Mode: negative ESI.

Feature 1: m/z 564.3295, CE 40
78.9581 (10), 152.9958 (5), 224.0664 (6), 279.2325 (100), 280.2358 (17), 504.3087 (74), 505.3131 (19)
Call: Level 3: LPC 18:2 | C26H50NO7P | [M+HCOO]-. It comes off at 6.3 min.
Peak assignments: 78.9581 O3P-

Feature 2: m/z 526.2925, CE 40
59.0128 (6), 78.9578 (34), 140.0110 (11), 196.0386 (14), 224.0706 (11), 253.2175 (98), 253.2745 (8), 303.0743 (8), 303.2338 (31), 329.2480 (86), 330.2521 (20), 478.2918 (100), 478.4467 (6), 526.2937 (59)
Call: Level 3: LPE 22:5 | C27H46NO7P | [M-H]-. Double-bond position and branching are not determined. It comes off at 6.2 min.
Peak assignments: 59.0128 C2H3O2- | 78.9578 O3P- | 140.0110 C2H7NO4P- | 224.0706 C14H10NO2- | 526.2937 C27H45NO7P- precursor

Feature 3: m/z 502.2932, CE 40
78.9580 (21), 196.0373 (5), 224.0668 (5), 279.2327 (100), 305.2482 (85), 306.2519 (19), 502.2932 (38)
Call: LPE 20:3, C25H46NO7P, [M-H]-; lysophosphatidylethanolamine by its class-specific fragments. It comes off at 6.3 min.
Peak assignments: 78.9580 O3P- | 196.0373 C5H11NO5P- | 224.0668 C7H15NO5P- | 502.2932 C25H45NO7P- precursor

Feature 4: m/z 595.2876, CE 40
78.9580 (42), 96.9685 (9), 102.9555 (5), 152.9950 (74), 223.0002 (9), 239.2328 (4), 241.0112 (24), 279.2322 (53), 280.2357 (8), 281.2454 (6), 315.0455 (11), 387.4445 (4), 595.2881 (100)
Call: Lipid: LPI 18:2 (C27H49O12P, [M-H]-). It comes off at 6.2 min.
Peak assignments: 78.9580 O3P- | 96.9685 H2O4P- | 152.9950 C3H6O5P- | 223.0002 C6H8O7P- | 279.2322 C18H31O2- | 315.0455 C9H16O10P- | 595.2881 C27H48O12P- precursor

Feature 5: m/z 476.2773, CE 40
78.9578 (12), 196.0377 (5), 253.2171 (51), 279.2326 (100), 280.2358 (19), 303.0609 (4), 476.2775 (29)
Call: lysophosphatidylethanolamine; LPE 18:2; C23H44NO7P; [M-H]-. Double-bond position and branching are not determined. It comes off at 6.2 min.
Peak assignments: 78.9578 O3P- | 196.0377 C5H11NO5P- | 476.2775 C23H43NO7P- precursor

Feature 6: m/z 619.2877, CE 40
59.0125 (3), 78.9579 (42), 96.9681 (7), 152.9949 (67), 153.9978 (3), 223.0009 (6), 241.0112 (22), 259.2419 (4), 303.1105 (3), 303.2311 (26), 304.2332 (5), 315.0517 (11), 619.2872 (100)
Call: Level 3: LPI 20:4 | C29H49O12P | [M-H]-. It comes off at 6.2 min.
Peak assignments: 59.0125 C2H3O2- | 78.9579 O3P- | 96.9681 H2O4P- | 152.9949 C3H6O5P- | 241.0112 C6H10O8P- | 259.2419 C19H31- | 303.2311 C20H31O2- | 619.2872 C29H48O12P- precursor

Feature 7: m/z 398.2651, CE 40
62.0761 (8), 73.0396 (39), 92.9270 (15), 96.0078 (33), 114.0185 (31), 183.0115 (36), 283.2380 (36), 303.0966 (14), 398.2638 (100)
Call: The ion is C20H36N3O5-. Class: Carboxylic acids and derivatives. Estimated probability 0.99. It comes off at 6.2 min.
Peak assignments: 73.0396 C2H5N2O- | 96.0078 C4H2NO2- | 114.0185 C4H4NO3- | 283.2380 C16H31N2O2- | 398.2638 C20H36N3O5- precursor

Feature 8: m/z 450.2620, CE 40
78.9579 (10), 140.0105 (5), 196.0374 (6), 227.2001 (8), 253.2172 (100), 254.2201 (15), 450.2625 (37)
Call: Lipid: LPE 16:1 (C21H42NO7P, [M-H]-). The chain is known only by its carbons and double bonds. It comes off at 6.2 min.
Peak assignments: 78.9579 O3P- | 140.0105 C2H7NO4P- | 196.0374 C5H11NO5P- | 227.2001 C14H27O2- | 450.2625 C21H41NO7P- precursor

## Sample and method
Species: Homo sapiens
Mass spectrometer: Thermo Q Exactive HF-X Orbitrap
Run details: strain: SNU-668 Erastin-resistant; method: negative ion mode; genotype: non-targeting control shRNA; material: gastric cancer cells; sample source: NC3; treatment: Control
Dataset: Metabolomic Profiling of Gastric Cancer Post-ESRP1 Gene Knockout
